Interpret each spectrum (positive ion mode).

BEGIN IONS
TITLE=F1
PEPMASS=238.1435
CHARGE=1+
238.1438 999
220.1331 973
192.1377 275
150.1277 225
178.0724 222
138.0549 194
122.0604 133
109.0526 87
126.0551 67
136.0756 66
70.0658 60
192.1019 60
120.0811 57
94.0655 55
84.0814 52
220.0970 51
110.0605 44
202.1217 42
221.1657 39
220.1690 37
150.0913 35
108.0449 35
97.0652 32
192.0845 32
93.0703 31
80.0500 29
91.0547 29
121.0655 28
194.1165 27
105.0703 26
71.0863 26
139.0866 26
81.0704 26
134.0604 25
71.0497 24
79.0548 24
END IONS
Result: C13H20NO3+; most likely C13H19NO3 as [M+H]+. No structure assigned. Elutes at 8.0 min.
Annotated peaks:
238.1438 C13H20NO3+ (precursor)
220.1331 C13H18NO2+
192.1377 C12H18NO+
192.1019 C11H14NO2+
150.1277 C10H16N+
138.0549 C7H8NO2+
136.0756 C8H10NO+
126.0551 C6H8NO2+
122.0604 C7H8NO+
120.0811 C8H10N+
110.0605 C6H8NO+
94.0655 C6H8N+
84.0814 C5H10N+
70.0658 C4H8N+

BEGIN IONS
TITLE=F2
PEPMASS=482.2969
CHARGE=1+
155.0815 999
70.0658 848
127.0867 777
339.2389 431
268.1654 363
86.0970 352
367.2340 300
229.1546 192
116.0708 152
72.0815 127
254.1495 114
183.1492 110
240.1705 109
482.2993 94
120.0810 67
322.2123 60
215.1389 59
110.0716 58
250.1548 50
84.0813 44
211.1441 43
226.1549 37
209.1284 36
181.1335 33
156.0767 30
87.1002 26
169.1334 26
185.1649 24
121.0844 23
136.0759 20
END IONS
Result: C23H40N5O6+; most likely C23H39N5O6 as [M+H]+. No structure assigned. Likely class: Polypeptides. Elutes at 8.0 min.
Annotated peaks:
482.2993 C23H40N5O6+ (precursor)
367.2340 C18H31N4O4+
339.2389 C17H31N4O3+
322.2123 C17H28N3O3+
268.1654 C13H22N3O3+
254.1495 C12H20N3O3+
250.1548 C13H20N3O2+
240.1705 C12H22N3O2+
229.1546 C11H21N2O3+
215.1389 C10H19N2O3+
211.1441 C11H19N2O2+
183.1492 C10H19N2O+
155.0815 C7H11N2O2+
127.0867 C6H11N2O+
120.0810 C8H10N+
116.0708 C5H10NO2+
110.0716 C5H8N3+
86.0970 C5H12N+
84.0813 C5H10N+
72.0815 C4H10N+
70.0658 C4H8N+

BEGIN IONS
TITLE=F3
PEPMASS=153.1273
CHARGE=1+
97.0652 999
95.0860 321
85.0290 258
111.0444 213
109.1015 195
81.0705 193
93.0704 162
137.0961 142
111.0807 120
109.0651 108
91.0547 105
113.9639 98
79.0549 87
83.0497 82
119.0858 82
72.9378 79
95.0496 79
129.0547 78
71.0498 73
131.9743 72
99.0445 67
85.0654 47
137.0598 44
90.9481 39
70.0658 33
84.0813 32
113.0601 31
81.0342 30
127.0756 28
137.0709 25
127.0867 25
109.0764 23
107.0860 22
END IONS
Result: The ion is C10H17O+. Elutes at 8.0 min.
Annotated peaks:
137.0961 C9H13O+
119.0858 C9H11+
111.0807 C7H11O+
109.1015 C8H13+
109.0651 C7H9O+
97.0652 C6H9O+
95.0860 C7H11+
95.0496 C6H7O+
93.0704 C7H9+
91.0547 C7H7+
85.0654 C5H9O+
83.0497 C5H7O+
81.0705 C6H9+
79.0549 C6H7+
71.0498 C4H7O+

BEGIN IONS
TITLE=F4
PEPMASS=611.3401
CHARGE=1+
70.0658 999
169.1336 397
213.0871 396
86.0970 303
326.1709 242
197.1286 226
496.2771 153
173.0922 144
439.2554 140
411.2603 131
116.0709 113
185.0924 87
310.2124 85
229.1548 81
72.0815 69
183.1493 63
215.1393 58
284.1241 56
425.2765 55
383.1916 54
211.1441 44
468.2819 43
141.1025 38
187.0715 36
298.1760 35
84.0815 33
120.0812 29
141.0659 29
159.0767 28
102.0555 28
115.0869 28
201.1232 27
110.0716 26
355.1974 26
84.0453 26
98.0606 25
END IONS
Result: C28H47N6O9+; most likely C28H46N6O9 as [M+H]+. No structure assigned. Likely class: Polypeptides. Elutes at 8.0 min.
Annotated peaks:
496.2771 C23H38N5O7+
468.2819 C22H38N5O6+
439.2554 C21H35N4O6+
425.2765 C21H37N4O5+
326.1709 C15H24N3O5+
310.2124 C16H28N3O3+
284.1241 C12H18N3O5+
229.1548 C11H21N2O3+
215.1393 C10H19N2O3+
213.0871 C9H13N2O4+
211.1441 C11H19N2O2+
197.1286 C10H17N2O2+
185.0924 C8H13N2O3+
183.1493 C10H19N2O+
173.0922 C7H13N2O3+
169.1336 C9H17N2O+
116.0709 C5H10NO2+
86.0970 C5H12N+
72.0815 C4H10N+
70.0658 C4H8N+

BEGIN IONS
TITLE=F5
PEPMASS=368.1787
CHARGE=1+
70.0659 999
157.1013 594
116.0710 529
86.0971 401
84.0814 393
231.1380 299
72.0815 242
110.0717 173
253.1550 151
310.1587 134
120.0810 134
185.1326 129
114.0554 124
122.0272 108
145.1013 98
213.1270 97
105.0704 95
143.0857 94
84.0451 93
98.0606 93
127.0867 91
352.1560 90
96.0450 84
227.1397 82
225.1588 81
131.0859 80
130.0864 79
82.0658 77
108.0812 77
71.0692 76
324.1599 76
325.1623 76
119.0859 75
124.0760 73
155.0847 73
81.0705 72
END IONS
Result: C15H27N3NaO6+; most likely C15H27N3O6 as [M+Na]+. No structure assigned. Likely class: Carboxylic acids and derivatives. Another ion of the same compound would help confirm this. Elutes at 8.1 min.
Annotated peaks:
253.1550 C13H21N2O3+
227.1397 C11H19N2O3+
185.1326 C14H17+
157.1013 C12H13+
145.1013 C11H13+
143.0857 C11H11+
131.0859 C10H11+
130.0864 C6H12NO2+
127.0867 C6H11N2O+
124.0760 C7H10NO+
120.0810 C8H10N+
119.0859 C9H11+
116.0710 C5H10NO2+
114.0554 C5H8NO2+
110.0717 C5H8N3+
108.0812 C7H10N+
105.0704 C8H9+
98.0606 C5H8NO+
96.0450 C5H6NO+
86.0971 C5H12N+
84.0814 C5H10N+
84.0451 C4H6NO+
82.0658 C5H8N+
81.0705 C6H9+
72.0815 C4H10N+
70.0659 C4H8N+

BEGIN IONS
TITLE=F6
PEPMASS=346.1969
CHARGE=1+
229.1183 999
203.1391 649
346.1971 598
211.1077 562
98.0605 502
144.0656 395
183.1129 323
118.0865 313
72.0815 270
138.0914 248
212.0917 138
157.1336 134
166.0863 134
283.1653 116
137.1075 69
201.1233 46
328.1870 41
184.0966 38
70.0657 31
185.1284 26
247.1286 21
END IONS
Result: C15H28N3O6+; most likely C15H27N3O6 as [M+H]+. No structure assigned. Likely class: Carboxylic acids and derivatives. Elutes at 8.1 min.
Annotated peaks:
346.1971 C15H28N3O6+ (precursor)
328.1870 C15H26N3O5+
283.1653 C14H23N2O4+
229.1183 C10H17N2O4+
212.0917 C10H14NO4+
211.1077 C10H15N2O3+
203.1391 C9H19N2O3+
201.1233 C9H17N2O3+
183.1129 C9H15N2O2+
166.0863 C9H12NO2+
157.1336 C8H17N2O+
144.0656 C6H10NO3+
138.0914 C8H12NO+
137.1075 C8H13N2+
118.0865 C5H12NO2+
98.0605 C5H8NO+
72.0815 C4H10N+

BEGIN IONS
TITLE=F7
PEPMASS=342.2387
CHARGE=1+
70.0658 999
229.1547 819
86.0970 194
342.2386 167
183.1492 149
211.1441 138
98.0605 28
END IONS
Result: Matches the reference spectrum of diprotin A. Formula C17H31N3O4, ion [M+H]+, structure CCC(C)C(N)C(=O)N1CCCC1C(=O)NC(C(=O)O)C(C)CC. Regioisomers cannot be ruled out by MS2. Class: Organic acids and derivatives / Carboxylic acids and derivatives. Elutes at 8.1 min.
Annotated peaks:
342.2386 C17H32N3O4+ (precursor)
229.1547 C11H21N2O3+
211.1441 C11H19N2O2+
183.1492 C10H19N2O+
98.0605 C5H8NO+
86.0970 C5H12N+
70.0658 C4H8N+

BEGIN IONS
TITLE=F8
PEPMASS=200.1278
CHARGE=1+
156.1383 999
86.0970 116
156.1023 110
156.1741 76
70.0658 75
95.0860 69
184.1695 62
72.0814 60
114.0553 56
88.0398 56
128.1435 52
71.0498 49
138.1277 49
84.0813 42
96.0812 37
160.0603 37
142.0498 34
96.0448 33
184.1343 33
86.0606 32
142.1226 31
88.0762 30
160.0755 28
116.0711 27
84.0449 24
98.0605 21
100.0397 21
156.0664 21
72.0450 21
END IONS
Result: The ion is C10H18NO3+. Elutes at 8.1 min.
Annotated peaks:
156.1383 C9H18NO+
156.1023 C8H14NO2+
138.1277 C9H16N+
128.1435 C8H18N+
114.0553 C5H8NO2+
95.0860 C7H11+
88.0398 C3H6NO2+
86.0970 C5H12N+
84.0813 C5H10N+
72.0814 C4H10N+
71.0498 C4H7O+
70.0658 C4H8N+

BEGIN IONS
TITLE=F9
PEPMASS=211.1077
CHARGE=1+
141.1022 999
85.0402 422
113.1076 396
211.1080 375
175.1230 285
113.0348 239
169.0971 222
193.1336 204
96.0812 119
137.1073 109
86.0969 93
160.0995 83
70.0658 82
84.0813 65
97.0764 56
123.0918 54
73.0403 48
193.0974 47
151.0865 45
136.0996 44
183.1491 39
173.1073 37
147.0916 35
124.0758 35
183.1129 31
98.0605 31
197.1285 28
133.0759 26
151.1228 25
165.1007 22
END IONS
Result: The ion is C10H15N2O3+. Elutes at 8.1 min.
Annotated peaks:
211.1080 C10H15N2O3+ (precursor)
193.0974 C10H13N2O2+
169.0971 C8H13N2O2+
151.0865 C8H11N2O+
141.1022 C7H13N2O+
137.1073 C8H13N2+
123.0918 C7H11N2+
113.1076 C6H13N2+
113.0348 C4H5N2O2+
97.0764 C5H9N2+
96.0812 C6H10N+
86.0969 C5H12N+
85.0402 C3H5N2O+
84.0813 C5H10N+
73.0403 C2H5N2O+
70.0658 C4H8N+

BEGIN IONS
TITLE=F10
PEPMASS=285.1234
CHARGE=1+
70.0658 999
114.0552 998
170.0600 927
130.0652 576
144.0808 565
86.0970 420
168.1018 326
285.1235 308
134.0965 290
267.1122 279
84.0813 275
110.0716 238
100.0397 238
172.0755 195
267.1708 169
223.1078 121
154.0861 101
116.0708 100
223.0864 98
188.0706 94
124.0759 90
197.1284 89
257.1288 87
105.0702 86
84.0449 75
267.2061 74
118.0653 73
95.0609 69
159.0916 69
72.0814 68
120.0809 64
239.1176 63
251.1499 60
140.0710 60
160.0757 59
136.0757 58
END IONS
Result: The ion is C16H17N2O3+. Elutes at 8.1 min.
Annotated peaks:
285.1235 C16H17N2O3+ (precursor)
267.1122 C16H15N2O2+
257.1288 C15H17N2O2+
239.1176 C15H15N2O+
223.0864 C14H11N2O+
188.0706 C11H10NO2+
172.0755 C11H10NO+
170.0600 C11H8NO+
160.0757 C10H10NO+
159.0916 C10H11N2+
154.0861 C8H12NO2+
144.0808 C10H10N+
140.0710 C7H10NO2+
136.0757 C8H10NO+
134.0965 C9H12N+
130.0652 C9H8N+
124.0759 C7H10NO+
120.0809 C8H10N+
118.0653 C8H8N+
116.0708 C5H10NO2+
114.0552 C5H8NO2+
105.0702 C8H9+
100.0397 C4H6NO2+
95.0609 C5H7N2+
84.0813 C5H10N+
84.0449 C4H6NO+
72.0814 C4H10N+
70.0658 C4H8N+

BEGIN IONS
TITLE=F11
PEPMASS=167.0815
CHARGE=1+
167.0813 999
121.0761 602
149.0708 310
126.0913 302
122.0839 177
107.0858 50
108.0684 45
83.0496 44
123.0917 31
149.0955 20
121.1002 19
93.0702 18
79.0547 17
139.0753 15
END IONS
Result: C8H11N2O2+; most likely C8H10N2O2 as [M+H]+. No structure assigned. Elutes at 8.1 min.
Annotated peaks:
167.0813 C8H11N2O2+ (precursor)
149.0708 C8H9N2O+
123.0917 C7H11N2+
122.0839 C7H10N2+•
121.0761 C7H9N2+
83.0496 C5H7O+

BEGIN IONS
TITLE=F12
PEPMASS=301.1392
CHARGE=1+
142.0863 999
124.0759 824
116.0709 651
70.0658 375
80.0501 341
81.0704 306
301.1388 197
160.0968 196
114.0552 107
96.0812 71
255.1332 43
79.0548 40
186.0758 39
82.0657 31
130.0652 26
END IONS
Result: C13H21N2O6+; most likely C13H20N2O6 as [M+H]+. No structure assigned. Elutes at 8.1 min.
Annotated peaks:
301.1388 C13H21N2O6+ (precursor)
160.0968 C7H14NO3+
142.0863 C7H12NO2+
124.0759 C7H10NO+
116.0709 C5H10NO2+
114.0552 C5H8NO2+
96.0812 C6H10N+
81.0704 C6H9+
80.0501 C5H6N+
79.0548 C6H7+
70.0658 C4H8N+

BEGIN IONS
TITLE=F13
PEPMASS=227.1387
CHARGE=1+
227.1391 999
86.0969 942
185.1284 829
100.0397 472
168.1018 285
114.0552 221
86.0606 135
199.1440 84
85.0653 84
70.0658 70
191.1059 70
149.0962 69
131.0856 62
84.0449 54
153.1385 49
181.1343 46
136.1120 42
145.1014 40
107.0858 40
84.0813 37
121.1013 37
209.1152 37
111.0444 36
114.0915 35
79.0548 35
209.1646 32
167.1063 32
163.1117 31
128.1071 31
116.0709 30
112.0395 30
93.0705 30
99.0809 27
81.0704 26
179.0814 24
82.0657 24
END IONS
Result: C11H19N2O3+; most likely C11H18N2O3 as [M+H]+. No structure assigned. Elutes at 8.2 min.
Annotated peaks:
227.1391 C11H19N2O3+ (precursor)
199.1440 C10H19N2O2+
185.1284 C9H17N2O2+
181.1343 C10H17N2O+
168.1018 C9H14NO2+
153.1385 C9H17N2+
149.0962 C10H13O+
136.1120 C9H14N+
131.0856 C10H11+
114.0552 C5H8NO2+
107.0858 C8H11+
100.0397 C4H6NO2+
86.0969 C5H12N+
86.0606 C4H8NO+
85.0653 C5H9O+
84.0449 C4H6NO+
70.0658 C4H8N+

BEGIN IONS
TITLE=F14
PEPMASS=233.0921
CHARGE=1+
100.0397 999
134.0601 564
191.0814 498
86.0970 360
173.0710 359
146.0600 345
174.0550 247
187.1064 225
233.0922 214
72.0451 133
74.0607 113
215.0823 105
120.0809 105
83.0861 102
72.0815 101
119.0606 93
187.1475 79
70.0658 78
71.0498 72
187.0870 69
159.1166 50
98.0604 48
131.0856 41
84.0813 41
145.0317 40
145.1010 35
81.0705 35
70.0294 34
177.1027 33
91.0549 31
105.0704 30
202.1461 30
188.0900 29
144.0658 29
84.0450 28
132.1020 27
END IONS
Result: C12H13N2O3+; most likely C12H12N2O3 as [M+H]+. No structure assigned. Elutes at 8.2 min.
Annotated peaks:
233.0922 C12H13N2O3+ (precursor)
215.0823 C12H11N2O2+
191.0814 C10H11N2O2+
187.0870 C11H11N2O+
174.0550 C10H8NO2+
173.0710 C10H9N2O+
146.0600 C9H8NO+
134.0601 C8H8NO+
131.0856 C10H11+
120.0809 C8H10N+
119.0606 C7H7N2+
100.0397 C4H6NO2+
98.0604 C5H8NO+
74.0607 C3H8NO+
72.0451 C3H6NO+
71.0498 C4H7O+
70.0658 C4H8N+
Candidates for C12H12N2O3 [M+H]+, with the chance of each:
41% 6-hydroxy-N-acetyl-beta-oxotryptamine, CC(=O)NCC(=O)c1c[nH]c2cc(O)ccc12
4% CC(=O)NCC(=O)c1c[nH]c2ccc(O)cc12 (in silico)
55% not listed

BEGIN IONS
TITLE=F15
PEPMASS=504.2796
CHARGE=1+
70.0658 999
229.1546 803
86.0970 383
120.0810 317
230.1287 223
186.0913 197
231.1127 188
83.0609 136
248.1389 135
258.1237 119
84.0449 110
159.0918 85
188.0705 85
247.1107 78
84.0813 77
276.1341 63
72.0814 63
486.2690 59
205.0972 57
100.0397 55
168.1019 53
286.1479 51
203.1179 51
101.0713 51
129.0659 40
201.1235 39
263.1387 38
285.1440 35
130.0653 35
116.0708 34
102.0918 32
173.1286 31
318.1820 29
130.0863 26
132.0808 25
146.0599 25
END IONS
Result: C25H38N5O6+; most likely C25H37N5O6 as [M+H]+. No structure assigned. Elutes at 8.2 min.
Annotated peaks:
276.1341 C14H18N3O3+
258.1237 C14H16N3O2+
248.1389 C13H18N3O2+
231.1127 C13H15N2O2+
230.1287 C13H16N3O+
229.1546 C11H21N2O3+
205.0972 C11H13N2O2+
203.1179 C12H15N2O+
188.0705 C11H10NO2+
186.0913 C12H12NO+
168.1019 C9H14NO2+
159.0918 C10H11N2+
120.0810 C8H10N+
101.0713 C4H9N2O+
100.0397 C4H6NO2+
86.0970 C5H12N+
84.0813 C5H10N+
84.0449 C4H6NO+
83.0609 C4H7N2+
72.0814 C4H10N+
70.0658 C4H8N+

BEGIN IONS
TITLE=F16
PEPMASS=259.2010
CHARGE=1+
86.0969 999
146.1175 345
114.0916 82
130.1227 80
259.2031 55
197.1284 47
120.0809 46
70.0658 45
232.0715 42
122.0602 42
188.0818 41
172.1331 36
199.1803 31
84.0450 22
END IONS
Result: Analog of H-Leu-Ile-OH (CCC(C)C(NC(=O)C(N)CC(C)C)C(=O)O); mass difference +14.0157, +CH2. Ion C13H27N2O3+, neutral C13H26N2O3. The scaffold is a hypothesis. Elutes at 8.3 min.
Annotated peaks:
259.2031 C13H27N2O3+ (precursor)
199.1803 C11H23N2O+
146.1175 C7H16NO2+
120.0809 C8H10N+
86.0969 C5H12N+
70.0658 C4H8N+

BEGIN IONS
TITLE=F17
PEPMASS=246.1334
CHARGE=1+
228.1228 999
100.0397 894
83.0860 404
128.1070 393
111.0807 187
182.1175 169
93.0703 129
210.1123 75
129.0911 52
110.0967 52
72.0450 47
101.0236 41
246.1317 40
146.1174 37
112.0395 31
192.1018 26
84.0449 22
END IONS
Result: C11H20NO5+; most likely C11H19NO5 as [M+H]+. No structure assigned. Likely class: Fatty Acyls. Elutes at 8.4 min.
Annotated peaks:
246.1317 C11H20NO5+ (precursor)
228.1228 C11H18NO4+
210.1123 C11H16NO3+
182.1175 C10H16NO2+
129.0911 C7H13O2+
128.1070 C7H14NO+
111.0807 C7H11O+
110.0967 C7H12N+
101.0236 C4H5O3+
100.0397 C4H6NO2+
93.0703 C7H9+
83.0860 C6H11+
72.0450 C3H6NO+
Candidates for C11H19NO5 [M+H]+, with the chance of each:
14% O=C(O)CCCCCCNC(=O)CCC(=O)O (in silico)
5% 6-(3-carboxypropanoylamino)-2-methylhexanoic acid, CC(CCCCNC(=O)CCC(=O)O)C(=O)O
81% not listed

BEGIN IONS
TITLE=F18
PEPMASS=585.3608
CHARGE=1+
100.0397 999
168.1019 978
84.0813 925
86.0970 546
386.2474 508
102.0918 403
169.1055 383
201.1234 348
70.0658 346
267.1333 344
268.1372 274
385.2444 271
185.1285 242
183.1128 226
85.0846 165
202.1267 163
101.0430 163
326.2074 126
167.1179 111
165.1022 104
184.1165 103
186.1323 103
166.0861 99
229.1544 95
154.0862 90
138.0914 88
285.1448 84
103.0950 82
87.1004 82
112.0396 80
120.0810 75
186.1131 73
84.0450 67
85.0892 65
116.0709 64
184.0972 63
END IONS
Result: Formula C27H48N6O8, ion [M+H]+. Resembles dehydroxynocardamine (O=C1CCC(=O)NCCCCCN(O)C(=O)CCC(=O)NCCCCCN(O)C(=O)CCC(=O)NCCCCCN1) but not peak for peak; possibly an isomer. Class: Phenylpropanoids and polyketides > Macrolactams. Elutes at 8.5 min.
Annotated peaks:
385.2444 C18H33N4O5+
285.1448 C13H21N2O5+
267.1333 C11H17N5O3+•
201.1234 C9H17N2O3+
186.1131 C9H16NO3+
185.1285 C9H17N2O2+
184.0972 C9H14NO3+
183.1128 C9H15N2O2+
168.1019 C9H14NO2+
167.1179 C9H15N2O+
166.0861 C9H12NO2+
165.1022 C9H13N2O+
154.0862 C8H12NO2+
138.0914 C8H12NO+
112.0396 C5H6NO2+
102.0918 C5H12NO+
100.0397 C4H6NO2+
86.0970 C5H12N+
84.0813 C5H10N+
84.0450 C4H6NO+

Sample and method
Sample origin: Streptomyces clavuligerus
Acquired on: Q Exactive
Sample metadata: extract: methanol; genotype: nocE overexpression
Study: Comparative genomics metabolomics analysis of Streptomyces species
Tags: Clavulanic acid, Streptomyces, Microbial metabolomics
Repository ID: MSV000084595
